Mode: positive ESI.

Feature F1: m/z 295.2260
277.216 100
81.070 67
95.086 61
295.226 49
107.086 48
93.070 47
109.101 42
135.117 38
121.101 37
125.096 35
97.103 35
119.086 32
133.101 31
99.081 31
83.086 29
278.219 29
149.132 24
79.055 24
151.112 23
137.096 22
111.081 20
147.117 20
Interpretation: Ion formula C18H31O3+; adduct and structure open. (p = 1.00). tR 5.0 min.
Fragment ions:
  79.055: C6H7+
  81.070: C6H9+
  83.086: C6H11+
  93.070: C7H9+
  95.086: C7H11+
  99.081: C6H11O+
  107.086: C8H11+
  109.101: C8H13+
  111.081: C7H11O+
  119.086: C9H11+
  121.101: C9H13+
  125.096: C8H13O+
  135.117: C10H15+
  137.096: C9H13O+
  147.117: C11H15+
  149.132: C11H17+
  151.112: C10H15O+
  277.216: C18H29O2+ (H2O lost)
  295.226: precursor

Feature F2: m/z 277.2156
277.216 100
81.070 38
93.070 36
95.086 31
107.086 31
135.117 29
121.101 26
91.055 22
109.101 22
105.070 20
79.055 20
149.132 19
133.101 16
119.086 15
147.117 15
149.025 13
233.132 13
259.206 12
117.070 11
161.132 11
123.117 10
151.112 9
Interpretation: Ion formula C18H29O2+; adduct and structure open. May be an in-source fragment. (p = 1.00). tR 4.9 min.
Fragment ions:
  79.055: C6H7+
  81.070: C6H9+
  91.055: C7H7+
  93.070: C7H9+
  95.086: C7H11+
  105.070: C8H9+
  107.086: C8H11+
  109.101: C8H13+
  117.070: C9H9+
  119.086: C9H11+
  121.101: C9H13+
  123.117: C9H15+
  135.117: C10H15+
  147.117: C11H15+
  149.132: C11H17+
  151.112: C10H15O+
  161.132: C12H17+
  259.206: C18H27O+ (H2O lost)
  277.216: precursor

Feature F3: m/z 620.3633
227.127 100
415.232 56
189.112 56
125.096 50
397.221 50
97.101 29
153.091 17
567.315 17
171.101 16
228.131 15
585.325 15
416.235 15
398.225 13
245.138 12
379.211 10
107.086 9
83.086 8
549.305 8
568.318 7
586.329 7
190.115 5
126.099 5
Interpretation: Ion formula probably C30H54NO12+. tR 4.9 min.
Fragment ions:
  83.086: C6H11+
  97.101: C7H13+
  107.086: C8H11+
  125.096: C8H13O+
  153.091: C9H13O2+
  171.101: C9H15O3+
  189.112: C9H17O4+
  227.127: C12H19O4+
  245.138: C12H21O5+
  397.221: C21H33O7+
  415.232: C21H35O8+
  549.305: C30H45O9+ (H9NO3 lost)
  567.315: C30H47O10+ (2 H2O + NH3 lost)
  585.325: C30H49O11+ (H2O + NH3 lost)

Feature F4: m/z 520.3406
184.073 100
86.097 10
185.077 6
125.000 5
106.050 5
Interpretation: lysophosphatidylcholine; LPC 18:2; C26H50NO7P; [M+H]+. tR 5.0 min.
Fragment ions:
  86.097: C5H12N+
  106.050: C3H8NO3+
  125.000: C2H6O4P+
  184.073: C5H15NO4P+

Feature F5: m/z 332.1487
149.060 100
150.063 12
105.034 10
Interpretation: Diethylene glycol dibenzoate, O=C(OCCOCCOC(=O)c1ccccc1)c1ccccc1; C18H18O5, [M+NH4]+. No standard was run. Class: Benzene and substituted derivatives. (p = 0.97). tR 5.1 min.
Fragment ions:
  105.034: C7H5O+ benzoyl
  149.060: C9H9O2+
Possible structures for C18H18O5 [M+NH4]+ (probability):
  Diethylene glycol dibenzoate, O=C(OCCOCCOC(=O)c1ccccc1)c1ccccc1 (97%)
  not listed (3%)

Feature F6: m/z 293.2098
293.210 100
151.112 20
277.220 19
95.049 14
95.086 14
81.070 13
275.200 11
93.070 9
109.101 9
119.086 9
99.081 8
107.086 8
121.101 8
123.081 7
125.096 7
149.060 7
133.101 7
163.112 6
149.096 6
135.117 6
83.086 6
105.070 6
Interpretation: Ion formula C18H29O3+; adduct and structure open. Class: Fatty Acyls. (p = 1.00). tR 5.1 min.
Fragment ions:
  81.070: C6H9+
  83.086: C6H11+
  93.070: C7H9+
  95.049: C6H7O+
  95.086: C7H11+
  99.081: C6H11O+
  105.070: C8H9+
  107.086: C8H11+
  109.101: C8H13+
  119.086: C9H11+
  121.101: C9H13+
  123.081: C8H11O+
  125.096: C8H13O+
  135.117: C10H15+
  149.060: C9H9O2+
  149.096: C10H13O+
  151.112: C10H15O+
  163.112: C11H15O+
  275.200: C18H27O2+ (H2O lost)
  293.210: precursor

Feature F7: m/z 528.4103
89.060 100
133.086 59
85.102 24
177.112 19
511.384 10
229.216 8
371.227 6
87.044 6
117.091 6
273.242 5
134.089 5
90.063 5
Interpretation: Likely formula C26H54O9 ([M+NH4]+, ion C26H58NO9+). Class: Organooxygen compounds. (p = 0.99). tR 5.2 min.
Fragment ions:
  85.102: C6H13+
  87.044: C4H7O2+
  89.060: C4H9O2+
  117.091: C6H13O2+
  177.112: C8H17O4+
  229.216: C14H29O2+
  273.242: C16H33O3+
  371.227: C16H35O9+
  511.384: C26H55O9+ (NH3 lost)
Possible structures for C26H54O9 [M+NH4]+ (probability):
  CCCCCCCCCCOCCOCCOCCOCCOCCOCCOCCOCCO (46%)
  CC(C)CCCCCCCOCCOCCOCCOCCOCCOCCOCCOCCO (5%)
  not listed (49%)

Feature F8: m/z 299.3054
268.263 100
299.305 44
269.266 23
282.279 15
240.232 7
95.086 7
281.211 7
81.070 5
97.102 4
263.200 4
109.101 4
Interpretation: Likely formula C18H38N2O ([M+H]+, ion C18H39N2O+). (p = 0.95). tR 5.0 min.
Fragment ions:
  81.070: C6H9+
  95.086: C7H11+
  97.102: C7H13+
  109.101: C8H13+
  240.232: C15H30NO+ (C3H9N lost)
  268.263: C17H34NO+ (CH5N lost)
  282.279: C18H36NO+ (NH3 lost)
  299.305: precursor
Possible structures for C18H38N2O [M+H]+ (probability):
  N-[3-(methylamino)propyl]tetradecanamide, CCCCCCCCCCCCCC(=O)NCCCNC (50%)
  not listed (50%)

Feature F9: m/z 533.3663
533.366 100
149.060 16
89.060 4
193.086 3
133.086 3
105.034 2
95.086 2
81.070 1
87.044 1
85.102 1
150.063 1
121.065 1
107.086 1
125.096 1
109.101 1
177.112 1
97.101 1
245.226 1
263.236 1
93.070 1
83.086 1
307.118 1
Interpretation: Likely formula C26H54O9 ([M+Na]+, ion C26H54NaO9+). Class: Organooxygen compounds. This ion alone may not settle the call. (p = 0.91). tR 5.2 min.
Fragment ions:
  81.070: C6H9+
  83.086: C6H11+
  85.102: C6H13+
  87.044: C4H7O2+
  89.060: C4H9O2+
  93.070: C7H9+
  95.086: C7H11+
  97.101: C7H13+
  105.034: C7H5O+
  107.086: C8H11+
  109.101: C8H13+
  121.065: C8H9O+
  125.096: C8H13O+
  149.060: C9H9O2+
  177.112: C8H17O4+
  193.086: C11H13O3+
  245.226: C18H29+
  263.236: C16H32NaO+
  533.366: precursor

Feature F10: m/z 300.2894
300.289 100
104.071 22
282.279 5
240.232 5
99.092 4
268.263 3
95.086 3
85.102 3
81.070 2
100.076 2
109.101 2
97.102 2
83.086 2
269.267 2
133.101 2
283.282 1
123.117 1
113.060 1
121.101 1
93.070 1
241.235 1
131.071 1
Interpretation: Ion formula C18H38NO2+; adduct and structure open. (p = 1.00). tR 5.1 min.
Fragment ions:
  81.070: C6H9+
  83.086: C6H11+
  85.102: C6H13+
  93.070: C7H9+
  95.086: C7H11+
  97.102: C7H13+
  100.076: C5H10NO+
  104.071: C4H10NO2+
  109.101: C8H13+
  113.060: C6H9O2+
  121.101: C9H13+
  123.117: C9H15+
  240.232: C15H30NO+ (C3H8O lost)
  268.263: C17H34NO+ (CH4O lost)
  282.279: C18H36NO+ (H2O lost)
  300.289: precursor

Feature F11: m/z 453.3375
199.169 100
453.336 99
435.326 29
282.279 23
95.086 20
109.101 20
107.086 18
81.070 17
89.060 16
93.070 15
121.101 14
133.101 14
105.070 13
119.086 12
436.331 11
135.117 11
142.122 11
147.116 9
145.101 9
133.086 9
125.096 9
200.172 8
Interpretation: Ion formula C30H45O3+; adduct and structure open. (p = 0.98). tR 5.1 min.
Fragment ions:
  81.070: C6H9+
  93.070: C7H9+
  95.086: C7H11+
  105.070: C8H9+
  107.086: C8H11+
  109.101: C8H13+
  119.086: C9H11+
  121.101: C9H13+
  125.096: C8H13O+
  135.117: C10H15+
  145.101: C11H13+
  147.116: C11H15+
  199.169: C12H23O2+
  435.326: C30H43O2+ (H2O lost)
  453.336: precursor

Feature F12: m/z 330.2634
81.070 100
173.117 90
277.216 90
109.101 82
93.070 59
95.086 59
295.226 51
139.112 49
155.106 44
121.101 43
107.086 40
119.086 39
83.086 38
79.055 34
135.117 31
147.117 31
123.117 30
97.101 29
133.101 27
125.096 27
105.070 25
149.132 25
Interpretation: Ion formula C18H36NO4+; adduct and structure open. (p = 1.00). tR 4.9 min.
Fragment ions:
  79.055: C6H7+
  81.070: C6H9+
  83.086: C6H11+
  93.070: C7H9+
  95.086: C7H11+
  97.101: C7H13+
  105.070: C8H9+
  107.086: C8H11+
  109.101: C8H13+
  119.086: C9H11+
  121.101: C9H13+
  123.117: C9H15+
  125.096: C8H13O+
  135.117: C10H15+
  139.112: C9H15O+
  147.117: C11H15+
  149.132: C11H17+
  155.106: C9H15O2+
  173.117: C9H17O3+
  277.216: C18H29O2+ (2 H2O + NH3 lost)
  295.226: C18H31O3+ (H2O + NH3 lost)

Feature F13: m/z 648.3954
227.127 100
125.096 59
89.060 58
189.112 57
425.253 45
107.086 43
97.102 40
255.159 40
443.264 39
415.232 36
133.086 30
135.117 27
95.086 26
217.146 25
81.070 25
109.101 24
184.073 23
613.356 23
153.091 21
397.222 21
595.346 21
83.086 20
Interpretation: Ion formula C32H58NO12+; adduct and structure open. Class: Glycerolipids. (p = 0.97). tR 5.1 min.
Fragment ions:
  81.070: C6H9+
  83.086: C6H11+
  89.060: C4H9O2+
  95.086: C7H11+
  97.102: C7H13+
  107.086: C8H11+
  109.101: C8H13+
  125.096: C8H13O+
  135.117: C10H15+
  153.091: C9H13O2+
  184.073: C9H12O4+•
  189.112: C9H17O4+
  217.146: C14H19NO+•
  227.127: C12H19O4+
  255.159: C14H23O4+
  397.222: C21H33O7+
  415.232: C21H35O8+
  425.253: C23H37O7+
  443.264: C23H39O8+
  595.346: C32H51O10+ (2 H2O + NH3 lost)

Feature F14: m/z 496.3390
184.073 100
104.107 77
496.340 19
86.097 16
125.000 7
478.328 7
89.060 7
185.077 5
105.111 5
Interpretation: LPC 16:0, C24H50NO7P, [M+H]+; lysophosphatidylcholine by its class-specific fragments. The spectrum gives chain length, not branching or attachment site. tR 5.3 min.
Fragment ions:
  86.097: C5H12N+
  104.107: C5H14NO+
  125.000: C2H6O4P+
  184.073: C5H15NO4P+
  478.328: C24H49NO6P+ (H2O lost)
  496.340: precursor

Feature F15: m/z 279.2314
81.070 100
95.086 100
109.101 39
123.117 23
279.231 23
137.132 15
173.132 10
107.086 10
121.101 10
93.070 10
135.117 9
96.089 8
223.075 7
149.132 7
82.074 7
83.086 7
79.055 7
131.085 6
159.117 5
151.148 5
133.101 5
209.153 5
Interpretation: C18H30O2, seen as [M+H]+: FA 18:3. Class: fatty acid. tR 5.2 min.
Fragment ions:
  79.055: C6H7+
  81.070: C6H9+
  83.086: C6H11+
  93.070: C7H9+
  95.086: C7H11+
  107.086: C8H11+
  109.101: C8H13+
  121.101: C9H13+
  123.117: C9H15+
  131.085: C10H11+
  135.117: C10H15+
  137.132: C10H17+
  149.132: C11H17+
  151.148: C11H19+
  209.153: C13H21O2+ (C5H10 lost)
  279.231: precursor

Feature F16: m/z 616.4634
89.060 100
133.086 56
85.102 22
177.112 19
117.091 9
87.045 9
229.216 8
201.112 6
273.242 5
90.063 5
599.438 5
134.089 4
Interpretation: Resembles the [M+NH4]+ spectrum of Polidocanol (CCCCCCCCCCCCOCCOCCOCCOCCOCCOCCOCCOCCOCCO, m/z 600.4681); the precursor differs by +O. So [M+NH4]+ of C30H62O11. The formula is firmer than the structure. tR 5.2 min.
Fragment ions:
  85.102: C6H13+
  87.045: C4H7O2+
  89.060: C4H9O2+
  117.091: C6H13O2+
  177.112: C8H17O4+
  229.216: C14H29O2+
  273.242: C16H33O3+
  599.438: C30H63O11+ (NH3 lost)

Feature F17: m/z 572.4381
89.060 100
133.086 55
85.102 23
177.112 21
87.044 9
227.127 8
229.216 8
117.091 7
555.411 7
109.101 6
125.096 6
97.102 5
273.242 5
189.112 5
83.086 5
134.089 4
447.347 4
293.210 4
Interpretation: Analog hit: Polidocanol | CCCCCCCCCCCCOCCOCCOCCOCCOCCOCCOCCOCCOCCO | [M+NH4]+ | delta -28.0313 | -C2H4. Formula C28H58O10, [M+NH4]+. The link is tentative. tR 5.3 min.
Fragment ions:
  83.086: C6H11+
  85.102: C6H13+
  87.044: C4H7O2+
  89.060: C4H9O2+
  97.102: C7H13+
  117.091: C6H13O2+
  177.112: C8H17O4+
  229.216: C14H29O2+
  273.242: C16H33O3+
  555.411: C28H59O10+ (NH3 lost)

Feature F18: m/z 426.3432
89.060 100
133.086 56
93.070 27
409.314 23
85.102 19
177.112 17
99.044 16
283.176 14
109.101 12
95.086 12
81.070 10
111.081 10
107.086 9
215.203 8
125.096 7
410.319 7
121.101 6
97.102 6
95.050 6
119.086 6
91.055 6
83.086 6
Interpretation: Likely formula C21H44O7 ([M+NH4]+, ion C21H48NO7+). Class: Organooxygen compounds. (p = 0.99). tR 5.1 min.
Fragment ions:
  81.070: C6H9+
  83.086: C6H11+
  85.102: C6H13+
  89.060: C4H9O2+
  91.055: C7H7+
  93.070: C7H9+
  95.050: C6H7O+
  95.086: C7H11+
  97.102: C7H13+
  99.044: C5H7O2+
  107.086: C8H11+
  109.101: C8H13+
  111.081: C7H11O+
  119.086: C9H11+
  121.101: C9H13+
  125.096: C8H13O+
  177.112: C8H17O4+
  283.176: C12H27O7+
Possible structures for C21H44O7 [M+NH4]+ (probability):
  CCCCCCCCCOCCOCCOCCOCCOCCOCCO (49%)
  not listed (51%)

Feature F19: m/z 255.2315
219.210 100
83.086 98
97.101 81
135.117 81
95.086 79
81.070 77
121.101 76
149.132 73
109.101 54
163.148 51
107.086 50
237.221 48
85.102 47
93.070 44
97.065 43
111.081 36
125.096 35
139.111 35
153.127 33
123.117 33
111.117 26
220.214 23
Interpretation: Ion formula C16H31O2+; adduct and structure open. Class: Fatty Acyls. (p = 1.00). tR 5.2 min.
Fragment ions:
  81.070: C6H9+
  83.086: C6H11+
  85.102: C6H13+
  93.070: C7H9+
  95.086: C7H11+
  97.065: C6H9O+
  97.101: C7H13+
  107.086: C8H11+
  109.101: C8H13+
  111.081: C7H11O+
  111.117: C8H15+
  121.101: C9H13+
  123.117: C9H15+
  125.096: C8H13O+
  135.117: C10H15+
  139.111: C9H15O+
  153.127: C10H17O+
  219.210: C16H27+ (2 H2O lost)
  237.221: C16H29O+ (H2O lost)

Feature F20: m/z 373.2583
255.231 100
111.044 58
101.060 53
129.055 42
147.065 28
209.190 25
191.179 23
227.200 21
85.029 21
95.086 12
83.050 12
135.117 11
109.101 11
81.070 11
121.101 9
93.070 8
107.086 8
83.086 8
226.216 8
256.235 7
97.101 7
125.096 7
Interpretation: Likely formula C20H36O6 ([M+H]+, ion C20H37O6+). (p = 0.95). tR 5.2 min.
Fragment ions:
  81.070: C6H9+
  83.050: C5H7O+
  83.086: C6H11+
  85.029: C4H5O2+
  93.070: C7H9+
  95.086: C7H11+
  97.101: C7H13+
  101.060: C5H9O2+
  107.086: C8H11+
  109.101: C8H13+
  111.044: C6H7O2+
  121.101: C9H13+
  125.096: C8H13O+
  129.055: C6H9O3+
  135.117: C10H15+
  147.065: C6H11O4+
  191.179: C14H23+
  209.190: C14H25O+
  227.200: C14H27O2+
  255.231: C16H31O2+

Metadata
Source given for the study: environmental samples
Acquired on: Q Exactive
Sample metadata: extract: 50% ethanol swab; material: surface swab; setting: roommates apartment
Data set: MS Human Habitat Group 4
